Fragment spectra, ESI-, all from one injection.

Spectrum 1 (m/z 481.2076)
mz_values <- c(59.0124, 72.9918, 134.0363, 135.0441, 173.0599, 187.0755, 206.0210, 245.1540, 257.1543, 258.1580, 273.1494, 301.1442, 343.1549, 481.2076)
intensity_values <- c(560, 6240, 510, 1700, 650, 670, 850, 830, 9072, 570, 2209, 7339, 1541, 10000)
ion <- c(NA, NA, NA, NA, NA, NA, NA, NA, "C17H21O2-", NA, "C17H21O3-", "C18H21O4- (loss of C6H12O6)", "C20H23O5- (loss of C4H10O5)", "C24H33O10- (precursor)")
What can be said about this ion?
Ion C24H33O10-, likely [M-H]- of C24H34O10; structure open. CE 27.5.
Possible structures for C24H34O10 [M-H]- (probability): CC(C)=CCc1cc(C(O)C(=O)O)c(CC=C(C)C)c(O)c1OC1OC(CO)C(O)C(O)C1O, p=6%; CC(=CCCC(C)=CCc1cc(O)cc(CC(=O)O)c1OC1OC(CO)C(O)C(O)C1O)CO, p=6%; CC(C)=CCc1cc(OC2OC(CO)C(O)C(O)C2O)cc(CC=C(C)CO)c1C(O)C(=O)O (in silico), p=4%; other, p=84%

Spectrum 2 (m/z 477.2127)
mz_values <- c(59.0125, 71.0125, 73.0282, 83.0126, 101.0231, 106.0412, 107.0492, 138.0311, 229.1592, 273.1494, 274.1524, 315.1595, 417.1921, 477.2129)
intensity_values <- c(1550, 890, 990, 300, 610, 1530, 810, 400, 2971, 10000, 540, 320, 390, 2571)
ion <- c(NA, NA, NA, NA, NA, NA, NA, NA, "C16H21O-", "C17H21O3-", NA, NA, NA, "C25H33O9- (precursor)")
Annotation?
Ion C25H33O9-, likely [M-H]- of C25H34O9; structure open. CE 27.5.

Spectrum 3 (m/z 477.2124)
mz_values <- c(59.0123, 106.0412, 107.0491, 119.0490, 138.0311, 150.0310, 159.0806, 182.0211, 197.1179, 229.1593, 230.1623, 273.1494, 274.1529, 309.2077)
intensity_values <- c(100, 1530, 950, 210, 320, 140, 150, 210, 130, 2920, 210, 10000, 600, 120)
ion <- c(NA, NA, NA, NA, NA, NA, NA, NA, NA, "C16H21O-", NA, "C17H21O3-", NA, NA)
Which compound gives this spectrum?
Ion C25H33O9-, likely [M-H]- of C25H34O9; structure open. CE 27.5.

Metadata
Source given for the study: Citrus trifoliata
Mass spectrometer: Q Exactive
Title: Reference metabolome of Citrus trifoliata, several tissues, redundant spectra removed
